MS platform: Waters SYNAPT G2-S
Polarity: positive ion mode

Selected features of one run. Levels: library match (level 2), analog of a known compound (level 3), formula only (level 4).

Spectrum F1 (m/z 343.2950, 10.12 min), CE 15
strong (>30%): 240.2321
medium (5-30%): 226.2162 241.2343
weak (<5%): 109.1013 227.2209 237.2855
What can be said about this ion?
The ion is C19H39N2O3+. Confidence 1.00.
Peak formulas, by exact mass: m/z 226.2162 C14H28NO+; m/z 240.2321 C15H30NO+

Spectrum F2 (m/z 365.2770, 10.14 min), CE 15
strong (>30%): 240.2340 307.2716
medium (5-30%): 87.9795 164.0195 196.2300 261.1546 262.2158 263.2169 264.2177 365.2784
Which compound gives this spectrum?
Lauramidopropyl betaine, CCCCCCCCCCCC(=O)NCCC[N+](C)(C)CC(=O)[O-] or a close isomer (C19H38N2O3, [M+Na]+). Confidence 0.92.
Chance of each structure for C19H38N2O3 [M+Na]+: Lauramidopropyl betaine, CCCCCCCCCCCC(=O)NCCC[N+](C)(C)CC(=O)[O-]: 0.92; other: 0.08
Peak formulas, by exact mass: m/z 240.2340 C15H30NO+; m/z 365.2784 precursor

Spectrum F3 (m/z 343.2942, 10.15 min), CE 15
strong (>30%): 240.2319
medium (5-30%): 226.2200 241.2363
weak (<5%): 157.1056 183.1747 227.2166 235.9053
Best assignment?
The ion is C19H39N2O3+. Confidence 1.00.
Peak formulas, by exact mass: m/z 183.1747 C12H23O+; m/z 240.2319 C15H30NO+

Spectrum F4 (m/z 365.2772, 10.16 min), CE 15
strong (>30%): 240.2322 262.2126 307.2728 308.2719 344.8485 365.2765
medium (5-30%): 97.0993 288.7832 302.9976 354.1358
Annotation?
Lauramidopropyl betaine, CCCCCCCCCCCC(=O)NCCC[N+](C)(C)CC(=O)[O-] or a close isomer (C19H38N2O3, [M+Na]+). Confidence 0.91.
Chance of each structure for C19H38N2O3 [M+Na]+: Lauramidopropyl betaine, CCCCCCCCCCCC(=O)NCCC[N+](C)(C)CC(=O)[O-]: 0.91; other: 0.09
Peak formulas, by exact mass: m/z 97.0993 C7H13+; m/z 240.2322 C15H30NO+; m/z 365.2765 precursor

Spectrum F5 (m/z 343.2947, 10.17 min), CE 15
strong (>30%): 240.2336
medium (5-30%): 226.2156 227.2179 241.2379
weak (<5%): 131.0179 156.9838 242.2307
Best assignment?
The ion is C19H39N2O3+. Class: Carboxylic acids and derivatives. Confidence 1.00.
Peak formulas, by exact mass: m/z 226.2156 C14H28NO+; m/z 240.2336 C15H30NO+

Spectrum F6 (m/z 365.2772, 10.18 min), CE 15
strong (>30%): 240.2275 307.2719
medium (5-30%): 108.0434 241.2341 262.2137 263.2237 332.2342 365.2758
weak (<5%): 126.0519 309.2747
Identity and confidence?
Lauramidopropyl betaine, CCCCCCCCCCCC(=O)NCCC[N+](C)(C)CC(=O)[O-] or a close isomer (C19H38N2O3, [M+Na]+). Class: Carboxylic acids and derivatives. Confidence 0.94.
Chance of each structure for C19H38N2O3 [M+Na]+: Lauramidopropyl betaine, CCCCCCCCCCCC(=O)NCCC[N+](C)(C)CC(=O)[O-]: 0.94; other: 0.06
Peak formulas, by exact mass: m/z 126.0519 C4H9NNaO2+; m/z 365.2758 precursor

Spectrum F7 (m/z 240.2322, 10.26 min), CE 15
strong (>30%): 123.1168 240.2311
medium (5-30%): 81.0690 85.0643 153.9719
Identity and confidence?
The ion is C15H30NO+. May be an in-source fragment. Confidence 0.98.
Peak formulas, by exact mass: m/z 81.0690 C6H9+; m/z 85.0643 C5H9O+; m/z 123.1168 C9H15+; m/z 240.2311 precursor

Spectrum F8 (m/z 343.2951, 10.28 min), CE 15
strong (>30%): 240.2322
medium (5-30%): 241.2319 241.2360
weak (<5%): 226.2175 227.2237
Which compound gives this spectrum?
The ion is C19H39N2O3+. Class: Carboxylic acids and derivatives. Confidence 1.00.
Peak formulas, by exact mass: m/z 226.2175 C14H28NO+; m/z 240.2322 C15H30NO+

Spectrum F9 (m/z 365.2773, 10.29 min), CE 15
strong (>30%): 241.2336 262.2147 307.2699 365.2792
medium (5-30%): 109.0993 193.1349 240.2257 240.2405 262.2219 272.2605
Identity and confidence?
Lauramidopropyl betaine, CCCCCCCCCCCC(=O)NCCC[N+](C)(C)CC(=O)[O-] or a close isomer (C19H38N2O3, [M+Na]+). Confidence 0.91.
Chance of each structure for C19H38N2O3 [M+Na]+: Lauramidopropyl betaine, CCCCCCCCCCCC(=O)NCCC[N+](C)(C)CC(=O)[O-]: 0.91; other: 0.09
Peak formulas, by exact mass: m/z 193.1349 C11H17N2O+; m/z 272.2605 C16H34NO2+ loss of C3H4NNaO; m/z 365.2792 precursor

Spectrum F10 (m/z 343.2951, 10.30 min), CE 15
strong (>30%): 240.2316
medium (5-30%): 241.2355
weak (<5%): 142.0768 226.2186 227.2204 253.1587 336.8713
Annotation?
The ion is C19H39N2O3+. Class: Carboxylic acids and derivatives. Confidence 1.00.
Peak formulas, by exact mass: m/z 240.2316 C15H30NO+

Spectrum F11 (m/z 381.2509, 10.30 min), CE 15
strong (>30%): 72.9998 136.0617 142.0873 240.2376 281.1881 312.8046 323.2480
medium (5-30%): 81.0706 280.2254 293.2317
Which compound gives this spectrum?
Lauramidopropyl betaine, CCCCCCCCCCCC(=O)NCCC[N+](C)(C)CC(=O)[O-] or a close isomer (C19H38N2O3, [M+K]+). Class: Carboxylic acids and derivatives. This ion alone may not settle the call. Confidence 0.91.
Peak formulas, by exact mass: m/z 81.0706 C6H9+; m/z 142.0873 C7H12NO2+; m/z 280.2254 C17H30NO2+; m/z 281.1881 C15H30KO2+; m/z 293.2317 C16H34KN2+ loss of C3H4O3; m/z 323.2480 C17H36KN2O+ loss of C2H2O2

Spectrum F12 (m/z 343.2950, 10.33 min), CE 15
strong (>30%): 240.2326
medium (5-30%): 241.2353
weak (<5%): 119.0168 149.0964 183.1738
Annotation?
The ion is C19H39N2O3+. Class: Carboxylic acids and derivatives. Confidence 1.00.
Peak formulas, by exact mass: m/z 240.2326 C15H30NO+

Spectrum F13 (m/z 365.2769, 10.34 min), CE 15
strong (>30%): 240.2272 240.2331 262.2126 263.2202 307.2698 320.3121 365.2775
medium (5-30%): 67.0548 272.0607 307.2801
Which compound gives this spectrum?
Lauramidopropyl betaine, CCCCCCCCCCCC(=O)NCCC[N+](C)(C)CC(=O)[O-] or a close isomer (C19H38N2O3, [M+Na]+). Confidence 0.96.
Chance of each structure for C19H38N2O3 [M+Na]+: Lauramidopropyl betaine, CCCCCCCCCCCC(=O)NCCC[N+](C)(C)CC(=O)[O-]: 0.96; other: 0.04
Peak formulas, by exact mass: m/z 67.0548 C5H7+; m/z 240.2331 C15H30NO+; m/z 365.2775 precursor

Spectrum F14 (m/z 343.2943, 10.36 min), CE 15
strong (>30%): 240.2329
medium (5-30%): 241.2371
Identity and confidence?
The ion is C19H39N2O3+. Class: Carboxylic acids and derivatives. Confidence 1.00.
Peak formulas, by exact mass: m/z 240.2329 C15H30NO+

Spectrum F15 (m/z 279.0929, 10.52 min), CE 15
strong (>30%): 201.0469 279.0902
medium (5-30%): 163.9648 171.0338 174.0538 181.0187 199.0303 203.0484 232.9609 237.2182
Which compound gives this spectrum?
C18H15OP, seen as [M+H]+; assigned to Triphenylphosphine oxide, O=P(c1ccccc1)(c1ccccc1)c1ccccc1. Class: Benzene and substituted derivatives. Confidence 0.97.
Chance of each structure for C18H15OP [M+H]+: Triphenylphosphine oxide, O=P(c1ccccc1)(c1ccccc1)c1ccccc1: 0.97; other: 0.03
Peak formulas, by exact mass: m/z 199.0303 C12H8OP+ loss of C6H8; m/z 201.0469 C12H10OP+ (piece *P(=O)(c1ccccc1)c1ccccc1); m/z 279.0902 precursor

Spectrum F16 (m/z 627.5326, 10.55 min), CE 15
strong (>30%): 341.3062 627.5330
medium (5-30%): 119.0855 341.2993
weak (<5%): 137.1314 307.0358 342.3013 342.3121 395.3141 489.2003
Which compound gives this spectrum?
No confident match or formula.

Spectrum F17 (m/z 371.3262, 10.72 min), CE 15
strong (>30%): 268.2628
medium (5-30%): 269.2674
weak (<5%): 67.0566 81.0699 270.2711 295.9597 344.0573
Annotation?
Putatively Myristamidopropyl betaine (C21H43N2O3, [M]+): CCCCCCCCCCCCCC(=O)NCCC[N+](C)(C)CC(=O)O The spectrum does not place double bonds or branches.
Peak formulas, by exact mass: m/z 81.0699 C6H9+; m/z 268.2628 C17H34NO+

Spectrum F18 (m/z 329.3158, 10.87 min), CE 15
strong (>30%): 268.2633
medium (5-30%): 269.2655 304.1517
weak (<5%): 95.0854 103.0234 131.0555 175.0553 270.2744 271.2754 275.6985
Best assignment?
C19H41N2O2+; most likely C19H40N2O2 as [M+H]+. No structure assigned. Confidence 0.94.
Chance of each structure for C19H40N2O2 [M+H]+: N,N-dimethyl-3-(tetradecanoylamino)propan-1-amine oxide, CCCCCCCCCCCCCC(=O)NCCC[N+](C)(C)[O-]: 0.46; other: 0.54
Peak formulas, by exact mass: m/z 268.2633 C17H34NO+ loss of C2H7NO

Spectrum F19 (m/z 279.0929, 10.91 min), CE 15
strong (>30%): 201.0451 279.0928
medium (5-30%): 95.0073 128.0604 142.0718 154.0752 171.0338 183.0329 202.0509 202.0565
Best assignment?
C18H15OP, seen as [M+H]+; assigned to Triphenylphosphine oxide, O=P(c1ccccc1)(c1ccccc1)c1ccccc1. Class: Benzene and substituted derivatives. Confidence 1.00.
Chance of each structure for C18H15OP [M+H]+: Triphenylphosphine oxide, O=P(c1ccccc1)(c1ccccc1)c1ccccc1: 1.00; other: 0.00
Peak formulas, by exact mass: m/z 201.0451 C12H10OP+ (piece *P(=O)(c1ccccc1)c1ccccc1); m/z 279.0928 precursor

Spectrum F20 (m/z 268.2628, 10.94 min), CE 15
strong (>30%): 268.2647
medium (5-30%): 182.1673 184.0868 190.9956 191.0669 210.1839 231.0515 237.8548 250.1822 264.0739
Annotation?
Not annotated.

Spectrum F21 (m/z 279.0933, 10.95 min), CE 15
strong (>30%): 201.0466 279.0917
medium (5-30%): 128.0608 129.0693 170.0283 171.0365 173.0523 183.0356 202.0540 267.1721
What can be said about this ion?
C18H15OP, seen as [M+H]+; assigned to Triphenylphosphine oxide, O=P(c1ccccc1)(c1ccccc1)c1ccccc1. Class: Benzene and substituted derivatives. Confidence 1.00.
Chance of each structure for C18H15OP [M+H]+: Triphenylphosphine oxide, O=P(c1ccccc1)(c1ccccc1)c1ccccc1: 1.00; other: 0.00
Peak formulas, by exact mass: m/z 201.0466 C12H10OP+ (piece *P(=O)(c1ccccc1)c1ccccc1); m/z 279.0917 precursor

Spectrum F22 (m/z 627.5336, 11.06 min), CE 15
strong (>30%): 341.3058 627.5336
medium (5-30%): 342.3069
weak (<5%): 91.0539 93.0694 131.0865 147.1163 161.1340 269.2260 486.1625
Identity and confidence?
No confident match or formula.

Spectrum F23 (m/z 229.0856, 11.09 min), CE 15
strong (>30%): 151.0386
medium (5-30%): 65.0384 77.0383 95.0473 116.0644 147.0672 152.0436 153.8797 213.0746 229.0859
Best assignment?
[M+H]+ of C14H12O3. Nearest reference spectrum oxybenzone, COc1ccc(C(=O)c2ccccc2)c(O)c1; the fit is partial, so an isomer is as likely. Ambiguous: Benzylparaben (O=C(OCc1ccccc1)c1ccc(O)cc1) fits too. Class: Benzene and substituted derivatives.
Peak formulas, by exact mass: m/z 65.0384 C5H5+; m/z 77.0383 C6H5+; m/z 95.0473 C6H7O+; m/z 151.0386 C8H7O3+ loss of C6H6; m/z 229.0859 precursor

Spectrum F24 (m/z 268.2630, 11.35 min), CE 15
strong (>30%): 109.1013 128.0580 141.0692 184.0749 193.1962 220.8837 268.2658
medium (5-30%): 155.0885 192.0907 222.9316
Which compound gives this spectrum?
No confident match or formula.

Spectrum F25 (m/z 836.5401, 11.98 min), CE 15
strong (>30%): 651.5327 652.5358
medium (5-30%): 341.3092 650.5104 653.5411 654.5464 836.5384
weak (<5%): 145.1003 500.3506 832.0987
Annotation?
[M+H]+ of PS 40:6, C46H78NO10P (rule-based lipid annotation).
Peak formulas, by exact mass: m/z 145.1003 C11H13+; m/z 836.5384 precursor

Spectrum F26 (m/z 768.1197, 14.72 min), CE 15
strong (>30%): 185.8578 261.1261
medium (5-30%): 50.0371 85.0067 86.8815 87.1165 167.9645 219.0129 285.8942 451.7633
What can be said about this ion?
Coenzyme a, CC(C)(COP(=O)(O)OP(=O)(O)OCC1OC(n2cnc3c(N)ncnc32)C(O)C1OP(=O)(O)O)C(O)C(=O)NCCC(=O)NCCS or a close isomer (C21H36N7O16P3S, [M+H]+). Confidence 0.92.
Chance of each structure for C21H36N7O16P3S [M+H]+: Coenzyme a, CC(C)(COP(=O)(O)OP(=O)(O)OCC1OC(n2cnc3c(N)ncnc32)C(O)C1OP(=O)(O)O)C(O)C(=O)NCCC(=O)NCCS: 0.34; CC(C)(COP(=O)(O)OP(=O)(O)OCC1OC(n2cnc3c(N)ncnc32)C(OP(=O)(O)O)C1O)C(O)C(=O)NCCC(=O)NCCS: 0.10; CC(C)(CC(O)C(=O)NCCC(=O)NCCS)OP(=O)(O)OP(=O)(O)OCC1OC(n2cnc3c(N)ncnc32)C(O)C1OP(=O)(O)O: 0.06; other: 0.50
Peak formulas, by exact mass: m/z 87.1165 C6H15+; m/z 285.8942 C4H2NO8P2S+

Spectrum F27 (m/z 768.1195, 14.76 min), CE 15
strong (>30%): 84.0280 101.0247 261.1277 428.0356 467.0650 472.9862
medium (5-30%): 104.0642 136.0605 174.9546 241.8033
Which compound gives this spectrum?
Coenzyme a, CC(C)(COP(=O)(O)OP(=O)(O)OCC1OC(n2cnc3c(N)ncnc32)C(O)C1OP(=O)(O)O)C(O)C(=O)NCCC(=O)NCCS or a close isomer (C21H36N7O16P3S, [M+H]+). Class: Purine nucleotides. Confidence 0.91.
Chance of each structure for C21H36N7O16P3S [M+H]+: Coenzyme a, CC(C)(COP(=O)(O)OP(=O)(O)OCC1OC(n2cnc3c(N)ncnc32)C(O)C1OP(=O)(O)O)C(O)C(=O)NCCC(=O)NCCS: 0.34; CC(C)(CC(O)C(=O)NCCC(=O)NCCS)OP(=O)(O)OP(=O)(O)OCC1OC(n2cnc3c(N)ncnc32)C(O)C1OP(=O)(O)O: 0.16; CC(C)(COP(=O)(O)OP(=O)(O)OCC1OC(n2cnc3c(N)ncnc32)C(OP(=O)(O)O)C1O)C(O)C(=O)NCCC(=O)NCCS: 0.07; other: 0.43

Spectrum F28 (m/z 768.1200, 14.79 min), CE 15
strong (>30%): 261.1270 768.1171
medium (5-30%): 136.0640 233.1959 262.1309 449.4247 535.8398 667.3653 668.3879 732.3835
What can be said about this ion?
Coenzyme a, CC(C)(COP(=O)(O)OP(=O)(O)OCC1OC(n2cnc3c(N)ncnc32)C(O)C1OP(=O)(O)O)C(O)C(=O)NCCC(=O)NCCS or a close isomer (C21H36N7O16P3S, [M+H]+). Class: Purine nucleotides. Confidence 1.00.
Chance of each structure for C21H36N7O16P3S [M+H]+: Coenzyme a, CC(C)(COP(=O)(O)OP(=O)(O)OCC1OC(n2cnc3c(N)ncnc32)C(O)C1OP(=O)(O)O)C(O)C(=O)NCCC(=O)NCCS: 0.34; CC(C)(COP(=O)(O)OP(=O)(O)OCC1OC(n2cnc3c(N)ncnc32)C(OP(=O)(O)O)C1O)C(O)C(=O)NCCC(=O)NCCS: 0.21; CC(C)(CC(O)C(=O)NCCC(=O)NCCS)OP(=O)(O)OP(=O)(O)OCC1OC(n2cnc3c(N)ncnc32)C(O)C1OP(=O)(O)O: 0.16; CC(C)(COP(=O)(OCC1OC(n2cnc3c(N)ncnc32)C(O)C1OP(=O)(O)O)OP(=O)(O)O)C(O)C(=O)NCCC(=O)NCCS: 0.04; other: 0.25
Peak formulas, by exact mass: m/z 233.1959 C10H25N4O2+; m/z 768.1171 precursor

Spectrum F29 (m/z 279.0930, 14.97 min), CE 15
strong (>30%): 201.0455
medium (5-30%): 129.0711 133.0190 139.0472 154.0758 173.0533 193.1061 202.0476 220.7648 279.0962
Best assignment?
C18H15OP, seen as [M+H]+; assigned to Triphenylphosphine oxide, O=P(c1ccccc1)(c1ccccc1)c1ccccc1. Class: Benzene and substituted derivatives. Confidence 0.95.
Chance of each structure for C18H15OP [M+H]+: Triphenylphosphine oxide, O=P(c1ccccc1)(c1ccccc1)c1ccccc1: 0.95; other: 0.05
Peak formulas, by exact mass: m/z 201.0455 C12H10OP+ (piece *P(=O)(c1ccccc1)c1ccccc1)

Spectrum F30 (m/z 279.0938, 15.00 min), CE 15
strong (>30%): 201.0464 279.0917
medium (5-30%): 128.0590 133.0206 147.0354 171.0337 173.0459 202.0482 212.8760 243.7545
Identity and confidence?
C18H15OP, seen as [M+H]+; assigned to Triphenylphosphine oxide, O=P(c1ccccc1)(c1ccccc1)c1ccccc1. Class: Benzene and substituted derivatives. Confidence 1.00.
Chance of each structure for C18H15OP [M+H]+: Triphenylphosphine oxide, O=P(c1ccccc1)(c1ccccc1)c1ccccc1: 1.00; other: 0.00
Peak formulas, by exact mass: m/z 201.0464 C12H10OP+ (piece *P(=O)(c1ccccc1)c1ccccc1); m/z 279.0917 precursor
